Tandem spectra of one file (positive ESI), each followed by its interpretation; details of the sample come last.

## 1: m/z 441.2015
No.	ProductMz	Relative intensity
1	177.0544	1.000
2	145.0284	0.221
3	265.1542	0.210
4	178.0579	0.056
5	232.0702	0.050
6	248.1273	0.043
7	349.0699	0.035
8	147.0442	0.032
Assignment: Formula C24H28N2O6, ion [M+H]+. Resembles Diferuloyl putrescine (COc1cc(C=CC(=O)NCCCCNC(=O)C=Cc2ccc(O)c(OC)c2)ccc1O) but not peak for peak; possibly an isomer. Eluted at 254 s.
Annotated peaks: 145.0284 = C9H5O2+; 177.0544 = C10H9O3+; 265.1542 = C14H21N2O3+

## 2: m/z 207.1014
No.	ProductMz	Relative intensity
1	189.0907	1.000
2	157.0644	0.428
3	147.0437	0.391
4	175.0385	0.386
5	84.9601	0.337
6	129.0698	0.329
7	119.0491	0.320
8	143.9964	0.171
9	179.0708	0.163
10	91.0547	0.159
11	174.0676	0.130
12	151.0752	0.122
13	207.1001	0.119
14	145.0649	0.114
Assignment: Composition C12H15O3+; not identified further. Eluted at 237 s.
Annotated peaks: 91.0547 = C7H7+; 119.0491 = C8H7O+ (loss of C4H8O2); 129.0698 = C10H9+ (loss of C2H6O3); 145.0649 = C10H9O+ (loss of C2H6O2); 147.0437 = C9H7O2+ (loss of C3H8O); 151.0752 = C9H11O2+ (loss of C3H4O); 157.0644 = C11H9O+ (loss of CH6O2); 174.0676 = C11H10O2+•; 179.0708 = C10H11O3+ (loss of C2H4); 189.0907 = C12H13O2+ (loss of H2O); 207.1001 = precursor

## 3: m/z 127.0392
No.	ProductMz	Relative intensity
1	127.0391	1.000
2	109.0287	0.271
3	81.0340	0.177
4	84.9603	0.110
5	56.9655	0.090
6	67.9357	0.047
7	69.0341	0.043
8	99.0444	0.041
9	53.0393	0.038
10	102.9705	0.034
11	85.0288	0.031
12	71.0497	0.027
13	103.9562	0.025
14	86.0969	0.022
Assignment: Composition C6H7O3+; not identified further. Eluted at 35 s.
Annotated peaks: 53.0393 = C4H5+ (loss of C2H2O3); 69.0341 = C4H5O+ (loss of C2H2O2); 71.0497 = C4H7O+ (loss of C2O2); 81.0340 = C5H5O+ (loss of CH2O2); 85.0288 = C4H5O2+ (loss of C2H2O); 99.0444 = C5H7O2+ (loss of CO); 109.0287 = C6H5O2+ (loss of H2O); 127.0391 = precursor

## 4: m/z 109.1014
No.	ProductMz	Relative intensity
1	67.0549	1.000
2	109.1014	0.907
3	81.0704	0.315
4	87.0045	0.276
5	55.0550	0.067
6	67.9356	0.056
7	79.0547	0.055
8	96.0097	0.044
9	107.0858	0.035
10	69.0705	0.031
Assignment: Composition C8H13+; not identified further. Eluted at 264 s.
Annotated peaks: 55.0550 = C4H7+ (loss of C4H6); 67.0549 = C5H7+ (loss of C3H6); 79.0547 = C6H7+ (loss of C2H6); 81.0704 = C6H9+ (loss of C2H4); 109.1014 = precursor

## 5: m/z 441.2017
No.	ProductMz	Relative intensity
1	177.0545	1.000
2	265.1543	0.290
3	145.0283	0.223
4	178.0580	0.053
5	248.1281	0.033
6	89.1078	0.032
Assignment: [M+H]+ of Diferuloyl putrescine (C24H28N2O6); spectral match. COc1cc(C=CC(=O)NCCCCNC(=O)C=Cc2ccc(O)c(OC)c2)ccc1O A positional isomer or stereoisomer could give the same spectrum. Eluted at 222 s.
Annotated peaks: 145.0283 = C9H5O2+; 177.0545 = C10H9O3+ feruloyl acylium; 248.1281 = C14H18NO3+ from *CCCCNC(=O)C=Cc1ccc(O)c(OC)c1; 265.1543 = C14H21N2O3+ from *NCCCCNC(=O)C=Cc1ccc(O)c(OC)c1

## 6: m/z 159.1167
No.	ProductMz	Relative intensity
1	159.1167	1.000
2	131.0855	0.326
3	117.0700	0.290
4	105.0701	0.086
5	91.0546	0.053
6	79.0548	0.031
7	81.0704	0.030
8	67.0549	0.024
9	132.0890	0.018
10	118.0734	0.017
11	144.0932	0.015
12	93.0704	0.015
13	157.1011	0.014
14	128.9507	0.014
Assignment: Composition C12H15+; not identified further. Eluted at 265 s.
Annotated peaks: 67.0549 = C5H7+ (loss of C7H8); 79.0548 = C6H7+ (loss of C6H8); 81.0704 = C6H9+ (loss of C6H6); 91.0546 = C7H7+ (loss of C5H8); 93.0704 = C7H9+ (loss of C5H6); 105.0701 = C8H9+ (loss of C4H6); 117.0700 = C9H9+ (loss of C3H6); 131.0855 = C10H11+ (loss of C2H4); 159.1167 = precursor

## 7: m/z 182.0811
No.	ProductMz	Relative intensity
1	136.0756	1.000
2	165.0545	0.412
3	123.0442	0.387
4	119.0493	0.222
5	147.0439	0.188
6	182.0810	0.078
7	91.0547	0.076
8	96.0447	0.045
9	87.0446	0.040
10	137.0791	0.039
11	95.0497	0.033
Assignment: Putatively Tyrosine (C9H11NO3, [M+H]+): NC(Cc1ccc(O)cc1)C(=O)O. Eluted at 22 s.
Annotated peaks: 91.0547 = C7H7+ (loss of C2H5NO3); 95.0497 = C6H7O+ (loss of C3H5NO2); 119.0493 = C8H7O+ (loss of CH5NO2); 123.0442 = C7H7O2+ (loss of C2H5NO); 136.0756 = C8H10NO+ (loss of CH2O2); 147.0439 = C9H7O2+ (loss of H2O + NH3); 165.0545 = C9H9O3+ (loss of NH3); 182.0810 = precursor

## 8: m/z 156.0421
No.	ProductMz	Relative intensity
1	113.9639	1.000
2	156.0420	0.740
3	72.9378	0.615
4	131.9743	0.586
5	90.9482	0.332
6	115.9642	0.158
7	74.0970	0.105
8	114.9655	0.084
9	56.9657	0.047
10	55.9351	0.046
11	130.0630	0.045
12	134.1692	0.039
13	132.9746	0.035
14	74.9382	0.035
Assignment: No confident match or formula. Eluted at 113 s.

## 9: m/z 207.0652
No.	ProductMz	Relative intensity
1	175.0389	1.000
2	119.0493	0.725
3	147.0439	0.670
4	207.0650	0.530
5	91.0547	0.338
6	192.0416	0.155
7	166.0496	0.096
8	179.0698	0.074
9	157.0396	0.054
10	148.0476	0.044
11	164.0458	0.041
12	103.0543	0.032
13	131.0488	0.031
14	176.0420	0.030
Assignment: C11H12O5, seen as [M+H-H2O]+. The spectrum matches Sinapic acid, OC(=O)C=Cc1cc(OC)c(O)c(OC)c1 (MSI level 2). A positional isomer or stereoisomer could give the same spectrum. Eluted at 175 s.
Annotated peaks: 91.0547 = C7H7+ benzyl/tropylium; 103.0543 = C8H7+; 119.0493 = C8H7O+ (loss of C3H4O3); 147.0439 = C9H7O2+ coumaroyl acylium; 175.0389 = C10H7O3+ (loss of CH4O); 179.0698 = C10H11O3+ (loss of CO); 192.0416 = C10H8O4+•; 207.0650 = precursor

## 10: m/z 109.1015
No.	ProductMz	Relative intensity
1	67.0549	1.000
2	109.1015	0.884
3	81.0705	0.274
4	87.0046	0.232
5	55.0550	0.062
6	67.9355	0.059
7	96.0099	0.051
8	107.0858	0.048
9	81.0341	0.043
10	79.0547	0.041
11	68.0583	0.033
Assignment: Composition C8H13+; not identified further. Eluted at 207 s.
Annotated peaks: 55.0550 = C4H7+ (loss of C4H6); 67.0549 = C5H7+ (loss of C3H6); 79.0547 = C6H7+ (loss of C2H6); 81.0705 = C6H9+ (loss of C2H4); 109.1015 = precursor

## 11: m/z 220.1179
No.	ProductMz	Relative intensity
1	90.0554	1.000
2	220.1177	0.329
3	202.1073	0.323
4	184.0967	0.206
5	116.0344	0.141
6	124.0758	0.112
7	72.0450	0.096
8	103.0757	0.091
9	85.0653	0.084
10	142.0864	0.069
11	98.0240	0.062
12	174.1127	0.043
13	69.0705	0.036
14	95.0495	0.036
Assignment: Putatively pantothenic acid (C9H17NO5, [M+H]+): N(CCC(=O)O)C(=O)C(O)C(C)(C)CO. Eluted at 31 s.
Annotated peaks: 69.0705 = C5H9+; 72.0450 = C3H6NO+; 85.0653 = C5H9O+; 90.0554 = C3H8NO2+; 95.0495 = C6H7O+; 98.0240 = C4H4NO2+; 103.0757 = C5H11O2+ from *C(O)C(C)(C)CO; 116.0344 = C4H6NO3+ from *C(=O)NCCC(=O)O; 124.0758 = C7H10NO+ (loss of C2H8O4); 142.0864 = C7H12NO2+ (loss of C2H6O3); 174.1127 = C8H16NO3+ (loss of CH2O2); 184.0967 = C9H14NO3+ (loss of 2 H2O); 202.1073 = C9H16NO4+ (loss of H2O); 220.1177 = precursor

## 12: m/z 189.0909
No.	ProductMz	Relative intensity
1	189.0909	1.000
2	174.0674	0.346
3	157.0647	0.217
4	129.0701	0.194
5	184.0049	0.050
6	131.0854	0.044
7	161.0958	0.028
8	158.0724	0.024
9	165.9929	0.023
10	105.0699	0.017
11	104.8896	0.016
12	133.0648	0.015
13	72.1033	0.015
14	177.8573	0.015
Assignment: Composition C12H13O2+; not identified further. Eluted at 218 s.
Annotated peaks: 105.0699 = C8H9+ (loss of C4H4O2); 129.0701 = C10H9+ (loss of C2H4O2); 131.0854 = C10H11+ (loss of C2H2O2); 133.0648 = C9H9O+ (loss of C3H4O); 157.0647 = C11H9O+ (loss of CH4O); 161.0958 = C11H13O+ (loss of CO); 174.0674 = C11H10O2+•; 189.0909 = precursor

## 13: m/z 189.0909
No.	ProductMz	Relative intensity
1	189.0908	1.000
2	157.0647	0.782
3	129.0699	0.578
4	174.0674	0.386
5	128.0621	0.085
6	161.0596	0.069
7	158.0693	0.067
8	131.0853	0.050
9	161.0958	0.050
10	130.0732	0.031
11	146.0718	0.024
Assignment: Composition C12H13O2+; not identified further. Eluted at 161 s.
Annotated peaks: 128.0621 = C10H8+•; 129.0699 = C10H9+ (loss of C2H4O2); 131.0853 = C10H11+ (loss of C2H2O2); 157.0647 = C11H9O+ (loss of CH4O); 161.0596 = C10H9O2+ (loss of C2H4); 161.0958 = C11H13O+ (loss of CO); 174.0674 = C11H10O2+•; 189.0908 = precursor

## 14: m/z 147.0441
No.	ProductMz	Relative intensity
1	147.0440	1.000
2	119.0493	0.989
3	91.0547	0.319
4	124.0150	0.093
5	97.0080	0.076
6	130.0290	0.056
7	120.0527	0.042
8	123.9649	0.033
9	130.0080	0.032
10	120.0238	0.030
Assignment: Composition C9H7O2+; not identified further. Eluted at 69 s.
Annotated peaks: 91.0547 = C7H7+ (loss of C2O2); 119.0493 = C8H7O+ (loss of CO); 147.0440 = precursor

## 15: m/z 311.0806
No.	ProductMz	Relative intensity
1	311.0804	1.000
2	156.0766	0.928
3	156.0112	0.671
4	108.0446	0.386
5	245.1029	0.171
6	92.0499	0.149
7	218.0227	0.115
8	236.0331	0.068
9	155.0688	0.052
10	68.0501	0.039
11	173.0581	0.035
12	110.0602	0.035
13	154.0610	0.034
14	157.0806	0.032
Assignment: [M+H]+, C12H14N4O4S, COc1cc(NS(=O)(=O)c2ccc(N)cc2)nc(OC)n1, Sulfadimethoxine [level 2] The spectrum does not separate it from Sulfadoxine (COc1ncnc(NS(=O)(=O)c2ccc(N)cc2)c1OC). Eluted at 216 s.
Annotated peaks: 92.0499 = C6H6N+; 108.0446 = C6H6NO+; 110.0602 = C6H8NO+; 154.0610 = C6H8N3O2+; 156.0112 = C6H6NO2S+; 156.0766 = C6H10N3O2+; 218.0227 = C6H8N3O4S+ (loss of C6H7N); 245.1029 = C12H13N4O2+ (loss of H2O2S); 311.0804 = precursor

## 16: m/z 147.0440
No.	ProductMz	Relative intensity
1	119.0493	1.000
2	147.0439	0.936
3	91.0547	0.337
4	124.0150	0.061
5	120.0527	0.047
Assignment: Composition C9H7O2+; not identified further. Eluted at 138 s.
Annotated peaks: 91.0547 = C7H7+ (loss of C2O2); 119.0493 = C8H7O+ (loss of CO); 147.0439 = precursor

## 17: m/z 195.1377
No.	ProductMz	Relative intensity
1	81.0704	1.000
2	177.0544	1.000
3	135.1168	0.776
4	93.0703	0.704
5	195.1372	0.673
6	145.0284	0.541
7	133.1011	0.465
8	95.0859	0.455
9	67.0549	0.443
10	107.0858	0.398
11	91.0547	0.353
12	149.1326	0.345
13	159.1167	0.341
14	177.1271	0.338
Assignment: Composition C12H19O2+; not identified further. Eluted at 263 s.
Annotated peaks: 67.0549 = C5H7+; 81.0704 = C6H9+; 91.0547 = C7H7+; 93.0703 = C7H9+; 95.0859 = C7H11+; 107.0858 = C8H11+ (loss of C4H8O2); 133.1011 = C10H13+ (loss of C2H6O2); 135.1168 = C10H15+ (loss of C2H4O2); 149.1326 = C11H17+ (loss of CH2O2); 159.1167 = C12H15+ (loss of 2 H2O); 177.1271 = C12H17O+ (loss of H2O); 195.1372 = precursor

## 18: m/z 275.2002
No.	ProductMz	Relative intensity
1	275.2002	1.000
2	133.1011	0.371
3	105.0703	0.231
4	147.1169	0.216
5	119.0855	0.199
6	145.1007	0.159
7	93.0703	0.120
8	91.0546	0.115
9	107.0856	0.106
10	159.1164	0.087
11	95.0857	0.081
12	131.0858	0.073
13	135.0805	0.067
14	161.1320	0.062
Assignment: Composition C18H27O2+; not identified further. Eluted at 237 s.
Annotated peaks: 91.0546 = C7H7+; 93.0703 = C7H9+; 95.0857 = C7H11+; 105.0703 = C8H9+; 107.0856 = C8H11+; 119.0855 = C9H11+; 131.0858 = C10H11+; 133.1011 = C10H13+; 135.0805 = C9H11O+; 145.1007 = C11H13+; 147.1169 = C11H15+; 159.1164 = C12H15+; 161.1320 = C12H17+; 275.2002 = precursor

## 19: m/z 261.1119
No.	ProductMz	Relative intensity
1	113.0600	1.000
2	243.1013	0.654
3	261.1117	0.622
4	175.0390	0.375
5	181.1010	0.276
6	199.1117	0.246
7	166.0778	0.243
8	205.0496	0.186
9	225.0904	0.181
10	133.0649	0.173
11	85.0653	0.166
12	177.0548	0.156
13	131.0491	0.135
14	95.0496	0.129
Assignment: Composition C15H17O4+; not identified further. Eluted at 208 s.
Annotated peaks: 85.0653 = C5H9O+; 95.0496 = C6H7O+; 113.0600 = C6H9O2+; 131.0491 = C9H7O+; 133.0649 = C9H9O+; 166.0778 = C13H10+•; 175.0390 = C10H7O3+ (loss of C5H10O); 177.0548 = C10H9O3+ (loss of C5H8O); 181.1010 = C14H13+ (loss of CH4O4); 199.1117 = C14H15O+ (loss of CH2O3); 205.0496 = C11H9O4+ (loss of C4H8); 225.0904 = C15H13O2+ (loss of 2 H2O); 243.1013 = C15H15O3+ (loss of H2O); 261.1117 = precursor

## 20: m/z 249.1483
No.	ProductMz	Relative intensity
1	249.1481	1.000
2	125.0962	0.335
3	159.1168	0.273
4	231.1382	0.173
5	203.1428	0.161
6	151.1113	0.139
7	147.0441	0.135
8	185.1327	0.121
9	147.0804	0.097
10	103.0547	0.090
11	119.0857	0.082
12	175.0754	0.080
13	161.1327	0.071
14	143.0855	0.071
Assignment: Composition C15H21O3+; not identified further. Eluted at 257 s.
Annotated peaks: 103.0547 = C8H7+; 119.0857 = C9H11+; 125.0962 = C8H13O+; 143.0855 = C11H11+; 147.0441 = C9H7O2+; 147.0804 = C10H11O+; 151.1113 = C10H15O+ (loss of C5H6O2); 159.1168 = C12H15+ (loss of C3H6O3); 161.1327 = C12H17+ (loss of C3H4O3); 175.0754 = C11H11O2+ (loss of C4H10O); 185.1327 = C14H17+ (loss of CH2O2 + H2O); 203.1428 = C14H19O+ (loss of CH2O2); 231.1382 = C15H19O2+ (loss of H2O); 249.1481 = precursor

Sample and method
Mass spectrometer: Q Exactive
Sample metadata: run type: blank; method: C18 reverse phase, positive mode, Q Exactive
Dataset: ONR Primary - Stool and Plasma
Accession: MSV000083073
